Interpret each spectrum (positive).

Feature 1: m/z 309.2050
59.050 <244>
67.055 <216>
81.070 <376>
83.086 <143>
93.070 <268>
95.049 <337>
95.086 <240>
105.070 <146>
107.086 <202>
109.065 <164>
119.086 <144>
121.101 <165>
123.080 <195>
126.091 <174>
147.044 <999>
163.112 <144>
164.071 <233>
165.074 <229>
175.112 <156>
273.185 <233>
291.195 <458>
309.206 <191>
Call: The ion is C18H29O4+. Confidence 1.00. RT = 175 s.
Fragment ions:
  m/z 309.206 C18H29O4+ precursor
  m/z 291.195 C18H27O3+ (H2O lost)
  m/z 273.185 C18H25O2+ (2 H2O lost)
  m/z 175.112 C12H15O+
  m/z 163.112 C11H15O+
  m/z 147.044 C9H7O2+
  m/z 123.080 C8H11O+
  m/z 119.086 C9H11+
  m/z 109.065 C7H9O+
  m/z 107.086 C8H11+
  m/z 105.070 C8H9+
  m/z 95.086 C7H11+
  m/z 95.049 C6H7O+
  m/z 93.070 C7H9+
  m/z 83.086 C6H11+
  m/z 81.070 C6H9+
  m/z 67.055 C5H7+
  m/z 59.050 C3H7O+

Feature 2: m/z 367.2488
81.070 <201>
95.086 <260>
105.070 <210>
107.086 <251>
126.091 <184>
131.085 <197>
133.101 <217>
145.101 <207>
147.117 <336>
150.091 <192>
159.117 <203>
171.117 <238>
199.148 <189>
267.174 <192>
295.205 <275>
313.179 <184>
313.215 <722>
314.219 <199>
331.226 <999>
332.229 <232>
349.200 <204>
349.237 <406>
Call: Likely formula C21H34O5 ([M+H]+, ion C21H35O5+). Confidence 0.95. RT = 178 s.
Fragment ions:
  m/z 349.237 C21H33O4+ (H2O lost)
  m/z 331.226 C21H31O3+ (2 H2O lost)
  m/z 313.215 C21H29O2+ (3 H2O lost)
  m/z 295.205 C21H27O+ (H8O4 lost)
  m/z 267.174 C19H23O+
  m/z 199.148 C15H19+
  m/z 171.117 C13H15+
  m/z 159.117 C12H15+
  m/z 147.117 C11H15+
  m/z 145.101 C11H13+
  m/z 133.101 C10H13+
  m/z 131.085 C10H11+
  m/z 107.086 C8H11+
  m/z 105.070 C8H9+
  m/z 95.086 C7H11+
  m/z 81.070 C6H9+
Chance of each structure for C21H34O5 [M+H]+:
  Cortolone, CC12CCC(O)CC1CCC1C2C(=O)CC2(C)C1CCC2(O)C(O)CO: 36%
  CC12CC(=O)C3C(CCC4C(O)C(O)CCC43C)C1CCC2C(O)CO (in silico): 3%
  not listed: 61%

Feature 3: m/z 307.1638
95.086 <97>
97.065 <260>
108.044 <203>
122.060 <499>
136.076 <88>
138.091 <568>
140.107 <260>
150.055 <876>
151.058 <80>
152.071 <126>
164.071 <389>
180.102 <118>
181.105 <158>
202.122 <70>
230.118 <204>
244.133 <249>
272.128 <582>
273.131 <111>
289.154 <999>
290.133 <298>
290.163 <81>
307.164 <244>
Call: The ion is C16H23N2O4+. Confidence 0.98. RT = 178 s.
Fragment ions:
  m/z 307.164 C16H23N2O4+ precursor
  m/z 289.154 C16H21N2O3+ (H2O lost)
  m/z 272.128 C16H18NO3+ (H2O + NH3 lost)
  m/z 244.133 C15H18NO2+ (CH5NO2 lost)
  m/z 230.118 C14H16NO2+ (C2H7NO2 lost)
  m/z 202.122 C13H16NO+
  m/z 180.102 C10H14NO2+
  m/z 164.071 C9H10NO2+
  m/z 152.071 C8H10NO2+
  m/z 150.055 C8H8NO2+
  m/z 140.107 C8H14NO+
  m/z 138.091 C8H12NO+
  m/z 136.076 C8H10NO+
  m/z 122.060 C7H8NO+
  m/z 108.044 C6H6NO+
  m/z 97.065 C6H9O+
  m/z 95.086 C7H11+

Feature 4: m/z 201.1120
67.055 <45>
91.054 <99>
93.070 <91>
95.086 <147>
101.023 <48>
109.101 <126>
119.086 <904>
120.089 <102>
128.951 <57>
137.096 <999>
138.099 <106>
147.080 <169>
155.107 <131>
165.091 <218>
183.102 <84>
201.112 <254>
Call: The ion is C10H17O4+. Confidence 1.00. RT = 179 s.
Fragment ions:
  m/z 201.112 C10H17O4+ precursor
  m/z 183.102 C10H15O3+ (H2O lost)
  m/z 165.091 C10H13O2+ (2 H2O lost)
  m/z 155.107 C9H15O2+ (CH2O2 lost)
  m/z 147.080 C10H11O+ (3 H2O lost)
  m/z 137.096 C9H13O+ (CH2O2 + H2O lost)
  m/z 119.086 C9H11+ (CH6O4 lost)
  m/z 109.101 C8H13+ (C2H4O4 lost)
  m/z 101.023 C4H5O3+
  m/z 95.086 C7H11+
  m/z 93.070 C7H9+
  m/z 91.054 C7H7+
  m/z 67.055 C5H7+

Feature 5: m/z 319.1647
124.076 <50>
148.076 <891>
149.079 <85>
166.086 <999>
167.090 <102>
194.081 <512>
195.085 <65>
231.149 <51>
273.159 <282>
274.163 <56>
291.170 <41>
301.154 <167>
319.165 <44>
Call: Likely formula C17H22N2O4 ([M+H]+, ion C17H23N2O4+). Confidence 0.96. RT = 179 s.
Fragment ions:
  m/z 319.165 C17H23N2O4+ precursor
  m/z 301.154 C17H21N2O3+ (H2O lost)
  m/z 291.170 C16H23N2O3+ (CO lost)
  m/z 273.159 C16H21N2O2+ (CH2O2 lost)
  m/z 231.149 C14H19N2O+ (C3H4O3 lost)
  m/z 194.081 C10H12NO3+
  m/z 166.086 C9H12NO2+
  m/z 148.076 C9H10NO+
  m/z 124.076 C7H10NO+

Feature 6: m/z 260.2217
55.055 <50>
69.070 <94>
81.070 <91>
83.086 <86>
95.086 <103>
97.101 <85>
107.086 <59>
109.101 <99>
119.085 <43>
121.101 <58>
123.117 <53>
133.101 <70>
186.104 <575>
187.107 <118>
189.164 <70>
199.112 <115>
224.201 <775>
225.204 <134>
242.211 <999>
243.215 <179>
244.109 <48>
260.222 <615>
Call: Likely formula C14H29NO3 ([M+H]+, ion C14H30NO3+). Likely class: Fatty Acyls. Confidence 0.96. RT = 180 s.
Fragment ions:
  m/z 260.222 C14H30NO3+ precursor
  m/z 242.211 C14H28NO2+ (H2O lost)
  m/z 224.201 C14H26NO+ (2 H2O lost)
  m/z 189.164 C14H21+ (H9NO3 lost)
  m/z 133.101 C10H13+
  m/z 123.117 C9H15+
  m/z 119.085 C9H11+
  m/z 109.101 C8H13+
  m/z 107.086 C8H11+
  m/z 97.101 C7H13+
  m/z 95.086 C7H11+
  m/z 83.086 C6H11+
  m/z 81.070 C6H9+
  m/z 69.070 C5H9+
  m/z 55.055 C4H7+

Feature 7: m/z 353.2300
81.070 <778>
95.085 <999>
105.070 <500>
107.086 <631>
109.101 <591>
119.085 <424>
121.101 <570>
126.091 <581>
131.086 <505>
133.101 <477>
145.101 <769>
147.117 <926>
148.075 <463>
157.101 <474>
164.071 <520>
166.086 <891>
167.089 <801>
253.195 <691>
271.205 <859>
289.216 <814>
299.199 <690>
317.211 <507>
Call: Likely formula C20H32O5 ([M+H]+, ion C20H33O5+). Confidence 0.94. RT = 181 s.
Fragment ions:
  m/z 317.211 C20H29O3+ (2 H2O lost)
  m/z 299.199 C20H27O2+ (3 H2O lost)
  m/z 289.216 C19H29O2+ (CH2O2 + H2O lost)
  m/z 271.205 C19H27O+ (CH6O4 lost)
  m/z 253.195 C19H25+
  m/z 157.101 C12H13+
  m/z 147.117 C11H15+
  m/z 145.101 C11H13+
  m/z 133.101 C10H13+
  m/z 131.086 C10H11+
  m/z 119.085 C9H11+
  m/z 109.101 C8H13+
  m/z 107.086 C8H11+
  m/z 105.070 C8H9+
  m/z 95.085 C7H11+
  m/z 81.070 C6H9+

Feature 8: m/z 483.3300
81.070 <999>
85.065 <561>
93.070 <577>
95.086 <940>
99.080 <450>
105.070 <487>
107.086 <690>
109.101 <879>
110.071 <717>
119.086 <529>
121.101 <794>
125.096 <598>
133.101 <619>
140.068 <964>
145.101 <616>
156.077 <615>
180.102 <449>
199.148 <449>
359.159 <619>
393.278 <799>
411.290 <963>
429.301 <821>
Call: The ion is C27H47O7+. This ion alone may not settle the call. Confidence 0.92. RT = 181 s.
Fragment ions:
  m/z 429.301 C27H41O4+ (3 H2O lost)
  m/z 411.290 C27H39O3+ (H8O4 lost)
  m/z 393.278 C27H37O2+ (H10O5 lost)
  m/z 199.148 C15H19+
  m/z 145.101 C11H13+
  m/z 133.101 C10H13+
  m/z 125.096 C8H13O+
  m/z 119.086 C9H11+
  m/z 109.101 C8H13+
  m/z 107.086 C8H11+
  m/z 105.070 C8H9+
  m/z 99.080 C6H11O+
  m/z 95.086 C7H11+
  m/z 93.070 C7H9+
  m/z 85.065 C5H9O+
  m/z 81.070 C6H9+

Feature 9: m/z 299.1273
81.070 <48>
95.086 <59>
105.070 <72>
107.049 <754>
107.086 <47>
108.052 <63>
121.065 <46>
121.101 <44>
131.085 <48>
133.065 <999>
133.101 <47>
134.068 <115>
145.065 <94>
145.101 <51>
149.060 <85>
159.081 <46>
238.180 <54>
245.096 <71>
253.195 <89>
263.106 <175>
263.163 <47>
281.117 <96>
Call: [M+H]+ of C18H18O4. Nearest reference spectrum Enterolactone, O=C1OCC(Cc2cccc(O)c2)C1Cc1cccc(O)c1; the fit is partial, so an isomer is as likely. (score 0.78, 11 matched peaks). RT = 184 s.
Fragment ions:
  m/z 281.117 C18H17O3+ (H2O lost)
  m/z 263.106 C18H15O2+ (2 H2O lost)
  m/z 245.096 C18H13O+ (3 H2O lost)
  m/z 159.081 C11H11O+
  m/z 149.060 C9H9O2+
  m/z 145.065 C10H9O+
  m/z 133.065 C9H9O+
  m/z 121.065 C8H9O+
  m/z 107.049 C7H7O+
  m/z 105.070 C8H9+

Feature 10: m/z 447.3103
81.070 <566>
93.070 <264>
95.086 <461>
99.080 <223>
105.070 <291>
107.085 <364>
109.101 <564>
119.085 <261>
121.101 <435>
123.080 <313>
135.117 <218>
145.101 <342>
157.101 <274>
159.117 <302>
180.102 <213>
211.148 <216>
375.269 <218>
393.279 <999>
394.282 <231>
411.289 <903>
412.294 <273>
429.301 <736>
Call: The ion is C27H43O5+. Confidence 1.00. RT = 185 s.
Fragment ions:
  m/z 429.301 C27H41O4+ (H2O lost)
  m/z 411.289 C27H39O3+ (2 H2O lost)
  m/z 393.279 C27H37O2+ (3 H2O lost)
  m/z 375.269 C27H35O+ (H8O4 lost)
  m/z 211.148 C16H19+
  m/z 159.117 C12H15+
  m/z 157.101 C12H13+
  m/z 145.101 C11H13+
  m/z 135.117 C10H15+
  m/z 123.080 C8H11O+
  m/z 119.085 C9H11+
  m/z 109.101 C8H13+
  m/z 107.085 C8H11+
  m/z 105.070 C8H9+
  m/z 99.080 C6H11O+
  m/z 95.086 C7H11+
  m/z 93.070 C7H9+
  m/z 81.070 C6H9+

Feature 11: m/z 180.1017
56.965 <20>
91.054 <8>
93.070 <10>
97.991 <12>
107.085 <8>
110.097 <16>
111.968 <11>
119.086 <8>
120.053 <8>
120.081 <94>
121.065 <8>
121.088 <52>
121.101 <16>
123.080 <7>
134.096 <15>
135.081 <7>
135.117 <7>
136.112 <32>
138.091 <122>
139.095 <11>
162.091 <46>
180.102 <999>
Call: The ion is C10H14NO2+. May be an in-source fragment. Confidence 0.99. RT = 185 s.
Fragment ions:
  m/z 180.102 C10H14NO2+ precursor
  m/z 162.091 C10H12NO+ (H2O lost)
  m/z 138.091 C8H12NO+ (C2H2O lost)
  m/z 136.112 C9H14N+ (CO2 lost)
  m/z 135.081 C9H11O+ (CH3NO lost)
  m/z 134.096 C9H12N+ (CH2O2 lost)
  m/z 123.080 C8H11O+ (C2H3NO lost)
  m/z 121.065 C8H9O+ (C2H5NO lost)
  m/z 120.081 C8H10N+ (C2H4O2 lost)
  m/z 119.086 C9H11+ (CH3NO2 lost)
  m/z 110.097 C7H12N+ (C3H2O2 lost)
  m/z 107.085 C8H11+ (C2H3NO2 lost)
  m/z 93.070 C7H9+ (C3H5NO2 lost)
  m/z 91.054 C7H7+ (C3H7NO2 lost)

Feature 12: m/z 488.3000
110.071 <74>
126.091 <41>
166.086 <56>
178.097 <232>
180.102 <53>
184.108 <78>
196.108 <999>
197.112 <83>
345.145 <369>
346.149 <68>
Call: No annotation. RT = 187 s

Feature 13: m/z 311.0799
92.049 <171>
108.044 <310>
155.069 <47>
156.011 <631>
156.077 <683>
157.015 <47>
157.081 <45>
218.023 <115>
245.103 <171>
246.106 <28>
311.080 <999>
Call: Neutral formula C12H14N4O4S ([M+H]+); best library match Sulfadimethoxine, SMILES c1c(NS(=O)(=O)c2ccc(N)cc2)nc(OC)nc1OC. Ambiguous: Sulfadoxine (COc1ncnc(NS(=O)(=O)c2ccc(N)cc2)c1OC) fits too. RT = 187 s.
Fragment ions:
  m/z 311.080 C12H15N4O4S+ precursor
  m/z 245.103 C12H13N4O2+ (H2O2S lost)
  m/z 218.023 C6H8N3O4S+ (C6H7N lost)
  m/z 156.077 C6H10N3O2+
  m/z 156.011 C6H6NO2S+
  m/z 108.044 C6H6NO+
  m/z 92.049 C6H6N+

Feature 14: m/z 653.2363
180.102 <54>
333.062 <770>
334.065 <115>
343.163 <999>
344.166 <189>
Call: Unassigned. RT = 188 s

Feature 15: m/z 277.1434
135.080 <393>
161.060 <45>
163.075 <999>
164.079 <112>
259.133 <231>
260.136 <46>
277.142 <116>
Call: The ion is C16H21O4+. Confidence 0.99. RT = 188 s.
Fragment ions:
  m/z 277.142 C16H21O4+ precursor
  m/z 259.133 C16H19O3+ (H2O lost)
  m/z 163.075 C10H11O2+
  m/z 161.060 C10H9O2+
  m/z 135.080 C9H11O+

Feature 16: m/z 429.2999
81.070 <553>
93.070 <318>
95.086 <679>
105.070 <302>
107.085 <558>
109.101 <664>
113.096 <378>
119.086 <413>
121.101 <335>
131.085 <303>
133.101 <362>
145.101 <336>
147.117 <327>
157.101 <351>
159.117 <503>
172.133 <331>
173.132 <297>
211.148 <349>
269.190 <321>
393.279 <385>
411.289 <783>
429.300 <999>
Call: The ion is C27H41O4+. Confidence 1.00. RT = 189 s.
Fragment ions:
  m/z 429.300 C27H41O4+ precursor
  m/z 411.289 C27H39O3+ (H2O lost)
  m/z 393.279 C27H37O2+ (2 H2O lost)
  m/z 269.190 C19H25O+
  m/z 211.148 C16H19+
  m/z 173.132 C13H17+
  m/z 159.117 C12H15+
  m/z 157.101 C12H13+
  m/z 147.117 C11H15+
  m/z 145.101 C11H13+
  m/z 133.101 C10H13+
  m/z 131.085 C10H11+
  m/z 119.086 C9H11+
  m/z 113.096 C7H13O+
  m/z 109.101 C8H13+
  m/z 107.085 C8H11+
  m/z 105.070 C8H9+
  m/z 95.086 C7H11+
  m/z 93.070 C7H9+
  m/z 81.070 C6H9+

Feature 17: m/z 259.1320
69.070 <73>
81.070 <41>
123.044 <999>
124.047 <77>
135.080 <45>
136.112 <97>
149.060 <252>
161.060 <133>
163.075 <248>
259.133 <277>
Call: The ion is C16H19O3+. Confidence 0.99. RT = 189 s.
Fragment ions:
  m/z 259.133 C16H19O3+ precursor
  m/z 163.075 C10H11O2+ (C6H8O lost)
  m/z 161.060 C10H9O2+ (C6H10O lost)
  m/z 149.060 C9H9O2+
  m/z 135.080 C9H11O+
  m/z 123.044 C7H7O2+
  m/z 81.070 C6H9+
  m/z 69.070 C5H9+

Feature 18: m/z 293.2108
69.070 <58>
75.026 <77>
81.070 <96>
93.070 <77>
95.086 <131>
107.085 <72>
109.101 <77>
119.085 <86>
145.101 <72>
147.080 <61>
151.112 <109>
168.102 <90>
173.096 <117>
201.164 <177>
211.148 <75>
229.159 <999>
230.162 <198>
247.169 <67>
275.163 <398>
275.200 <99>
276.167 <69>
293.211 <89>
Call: The ion is C18H29O3+. Confidence 1.00. RT = 190 s.
Fragment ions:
  m/z 293.211 C18H29O3+ precursor
  m/z 275.200 C18H27O2+ (H2O lost)
  m/z 247.169 C16H23O2+ (C2H6O lost)
  m/z 229.159 C16H21O+ (C2H8O2 lost)
  m/z 211.148 C16H19+ (C2H10O3 lost)
  m/z 201.164 C15H21+ (C3H8O3 lost)
  m/z 151.112 C10H15O+
  m/z 147.080 C10H11O+
  m/z 145.101 C11H13+
  m/z 119.085 C9H11+
  m/z 109.101 C8H13+
  m/z 107.085 C8H11+
  m/z 95.086 C7H11+
  m/z 93.070 C7H9+
  m/z 81.070 C6H9+
  m/z 69.070 C5H9+

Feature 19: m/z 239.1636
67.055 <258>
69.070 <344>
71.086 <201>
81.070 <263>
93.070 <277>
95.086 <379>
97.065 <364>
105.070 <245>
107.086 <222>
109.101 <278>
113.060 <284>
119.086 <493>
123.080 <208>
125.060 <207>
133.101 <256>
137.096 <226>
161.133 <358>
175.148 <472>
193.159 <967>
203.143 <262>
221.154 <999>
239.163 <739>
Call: The ion is C14H23O3+. Confidence 1.00. RT = 191 s.
Fragment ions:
  m/z 239.163 C14H23O3+ precursor
  m/z 221.154 C14H21O2+ (H2O lost)
  m/z 203.143 C14H19O+ (2 H2O lost)
  m/z 193.159 C13H21O+ (CH2O2 lost)
  m/z 175.148 C13H19+ (CH2O2 + H2O lost)
  m/z 161.133 C12H17+ (C2H6O3 lost)
  m/z 137.096 C9H13O+
  m/z 133.101 C10H13+
  m/z 125.060 C7H9O2+
  m/z 123.080 C8H11O+
  m/z 119.086 C9H11+
  m/z 113.060 C6H9O2+
  m/z 109.101 C8H13+
  m/z 107.086 C8H11+
  m/z 105.070 C8H9+
  m/z 97.065 C6H9O+
  m/z 95.086 C7H11+
  m/z 93.070 C7H9+
  m/z 81.070 C6H9+
  m/z 71.086 C5H11+
  m/z 69.070 C5H9+
  m/z 67.055 C5H7+

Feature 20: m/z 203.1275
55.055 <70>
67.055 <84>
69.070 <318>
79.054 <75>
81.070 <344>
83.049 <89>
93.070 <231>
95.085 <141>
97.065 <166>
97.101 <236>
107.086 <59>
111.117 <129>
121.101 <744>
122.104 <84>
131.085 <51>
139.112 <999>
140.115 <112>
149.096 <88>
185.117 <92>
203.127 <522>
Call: Level 2: Sebacic acid | C10H18O4 | [M+H]+ | O=C(O)CCCCCCCCC(=O)O. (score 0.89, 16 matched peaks). RT = 191 s.
Fragment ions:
  m/z 203.127 C10H19O4+ precursor
  m/z 149.096 C10H13O+ (3 H2O lost)
  m/z 139.112 C9H15O+ (CH2O2 + H2O lost)
  m/z 131.085 C10H11+ (H8O4 lost)
  m/z 111.117 C8H15+ (C2H4O4 lost)
  m/z 107.086 C8H11+ (C2H8O4 lost)
  m/z 97.101 C7H13+
  m/z 97.065 C6H9O+
  m/z 95.085 C7H11+
  m/z 93.070 C7H9+
  m/z 83.049 C5H7O+
  m/z 81.070 C6H9+
  m/z 79.054 C6H7+
  m/z 69.070 C5H9+
  m/z 67.055 C5H7+
  m/z 55.055 C4H7+

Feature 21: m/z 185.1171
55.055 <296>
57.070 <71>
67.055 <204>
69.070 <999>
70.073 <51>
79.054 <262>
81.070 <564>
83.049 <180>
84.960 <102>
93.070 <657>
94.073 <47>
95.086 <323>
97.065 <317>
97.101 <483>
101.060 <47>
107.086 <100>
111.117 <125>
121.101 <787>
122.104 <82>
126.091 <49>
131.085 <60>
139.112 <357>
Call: Likely formula C10H16O3 ([M+H]+, ion C10H17O3+). Confidence 0.80. RT = 192 s.
Fragment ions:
  m/z 139.112 C9H15O+ (CH2O2 lost)
  m/z 131.085 C10H11+ (3 H2O lost)
  m/z 111.117 C8H15+ (C2H2O3 lost)
  m/z 107.086 C8H11+ (C2H6O3 lost)
  m/z 101.060 C5H9O2+ (C5H8O lost)
  m/z 97.101 C7H13+ (C3H4O3 lost)
  m/z 97.065 C6H9O+ (C4H8O2 lost)
  m/z 95.086 C7H11+ (C3H6O3 lost)
  m/z 93.070 C7H9+ (C3H8O3 lost)
  m/z 83.049 C5H7O+
  m/z 81.070 C6H9+
  m/z 79.054 C6H7+
  m/z 69.070 C5H9+
  m/z 67.055 C5H7+
  m/z 57.070 C4H9+
  m/z 55.055 C4H7+
Chance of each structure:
  Sebacic acid, O=C(O)CCCCCCCCC(=O)O as [M+H-H2O]+: 18%
  oxacycloundecane-2,11-dione, O=C1CCCCCCCCC(=O)O1 as [M+H]+: 3%
  not listed: 79%

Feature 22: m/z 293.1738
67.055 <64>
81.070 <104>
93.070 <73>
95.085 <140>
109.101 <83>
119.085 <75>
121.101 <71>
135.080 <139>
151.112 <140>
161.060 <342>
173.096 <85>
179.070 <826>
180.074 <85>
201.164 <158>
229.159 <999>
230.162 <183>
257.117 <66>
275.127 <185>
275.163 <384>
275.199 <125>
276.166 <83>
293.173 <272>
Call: Best ion formula, uncertain: C17H25O4+. Confidence 0.80. RT = 192 s.
Fragment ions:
  m/z 293.173 C17H25O4+ precursor
  m/z 275.163 C17H23O3+ (H2O lost)
  m/z 229.159 C16H21O+ (CH2O2 + H2O lost)
  m/z 201.164 C15H21+ (C2H4O4 lost)
  m/z 179.070 C10H11O3+
  m/z 173.096 C12H13O+
  m/z 161.060 C10H9O2+
  m/z 151.112 C10H15O+
  m/z 135.080 C9H11O+
  m/z 119.085 C9H11+
  m/z 109.101 C8H13+
  m/z 95.085 C7H11+
  m/z 93.070 C7H9+
  m/z 81.070 C6H9+
  m/z 67.055 C5H7+

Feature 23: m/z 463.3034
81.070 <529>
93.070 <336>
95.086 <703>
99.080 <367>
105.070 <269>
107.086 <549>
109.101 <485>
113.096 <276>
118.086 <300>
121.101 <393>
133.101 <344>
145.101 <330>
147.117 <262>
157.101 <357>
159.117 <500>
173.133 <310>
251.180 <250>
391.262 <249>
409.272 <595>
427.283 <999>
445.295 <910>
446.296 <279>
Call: The ion is C27H43O6+. Confidence 1.00. RT = 192 s.
Fragment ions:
  m/z 445.295 C27H41O5+ (H2O lost)
  m/z 427.283 C27H39O4+ (2 H2O lost)
  m/z 409.272 C27H37O3+ (3 H2O lost)
  m/z 391.262 C27H35O2+ (H8O4 lost)
  m/z 251.180 C19H23+
  m/z 173.133 C13H17+
  m/z 159.117 C12H15+
  m/z 157.101 C12H13+
  m/z 147.117 C11H15+
  m/z 145.101 C11H13+
  m/z 133.101 C10H13+
  m/z 113.096 C7H13O+
  m/z 109.101 C8H13+
  m/z 107.086 C8H11+
  m/z 105.070 C8H9+
  m/z 99.080 C6H11O+
  m/z 95.086 C7H11+
  m/z 93.070 C7H9+
  m/z 81.070 C6H9+

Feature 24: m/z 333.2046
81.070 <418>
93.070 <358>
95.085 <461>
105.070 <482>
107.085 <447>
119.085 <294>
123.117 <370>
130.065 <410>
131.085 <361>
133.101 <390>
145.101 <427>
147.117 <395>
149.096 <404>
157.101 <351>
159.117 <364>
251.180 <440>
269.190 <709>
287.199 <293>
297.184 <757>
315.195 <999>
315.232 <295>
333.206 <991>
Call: The ion is C20H29O4+. Confidence 1.00. RT = 192 s.
Fragment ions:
  m/z 333.206 C20H29O4+ precursor
  m/z 315.195 C20H27O3+ (H2O lost)
  m/z 297.184 C20H25O2+ (2 H2O lost)
  m/z 287.199 C19H27O2+ (CH2O2 lost)
  m/z 269.190 C19H25O+ (CH2O2 + H2O lost)
  m/z 251.180 C19H23+ (CH6O4 lost)
  m/z 159.117 C12H15+
  m/z 157.101 C12H13+
  m/z 149.096 C10H13O+
  m/z 147.117 C11H15+
  m/z 145.101 C11H13+
  m/z 133.101 C10H13+
  m/z 131.085 C10H11+
  m/z 123.117 C9H15+
  m/z 119.085 C9H11+
  m/z 107.085 C8H11+
  m/z 105.070 C8H9+
  m/z 95.085 C7H11+
  m/z 93.070 C7H9+
  m/z 81.070 C6H9+

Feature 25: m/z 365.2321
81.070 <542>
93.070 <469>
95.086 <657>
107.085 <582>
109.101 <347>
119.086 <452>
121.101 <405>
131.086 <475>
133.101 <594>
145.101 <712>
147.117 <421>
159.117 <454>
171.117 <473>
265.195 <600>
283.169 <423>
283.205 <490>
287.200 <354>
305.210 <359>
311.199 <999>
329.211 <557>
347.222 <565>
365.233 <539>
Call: Likely formula C21H32O5 ([M+H]+, ion C21H33O5+). Confidence 0.73. RT = 193 s.
Fragment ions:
  m/z 365.233 C21H33O5+ precursor
  m/z 347.222 C21H31O4+ (H2O lost)
  m/z 329.211 C21H29O3+ (2 H2O lost)
  m/z 311.199 C21H27O2+ (3 H2O lost)
  m/z 305.210 C19H29O3+ (C2H4O2 lost)
  m/z 287.200 C19H27O2+ (C2H6O3 lost)
  m/z 283.205 C20H27O+ (CH6O4 lost)
  m/z 283.169 C19H23O2+ (C2H10O3 lost)
  m/z 265.195 C20H25+
  m/z 171.117 C13H15+
  m/z 159.117 C12H15+
  m/z 147.117 C11H15+
  m/z 145.101 C11H13+
  m/z 133.101 C10H13+
  m/z 131.086 C10H11+
  m/z 119.086 C9H11+
  m/z 109.101 C8H13+
  m/z 107.085 C8H11+
  m/z 95.086 C7H11+
  m/z 93.070 C7H9+
  m/z 81.070 C6H9+
Chance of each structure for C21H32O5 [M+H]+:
  Tetrahydrocortisone, CC12CCC(O)CC1CCC1C2C(=O)CC2(C)C1CCC2(O)C(=O)CO: 10%
  3a,11b,21-Trihydroxy-20-oxo-5b-pregnan-18-al, CC12CCC(O)CC1CCC1C2C(O)CC2(C=O)C(C(=O)CO)CCC12: 10%
  Tetrahydroaldosterone, CC12CCC(O)CC1CCC1C2C2CC3(C(O)O2)C(C(=O)CO)CCC13: 4%
  not listed: 76%

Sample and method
Organism: Rattus norvegicus
MS platform: Q Exactive
Study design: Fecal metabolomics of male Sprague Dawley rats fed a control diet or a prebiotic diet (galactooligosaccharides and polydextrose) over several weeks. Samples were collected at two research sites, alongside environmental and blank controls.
Sample: material: feces
Dataset: ONR RatStudy
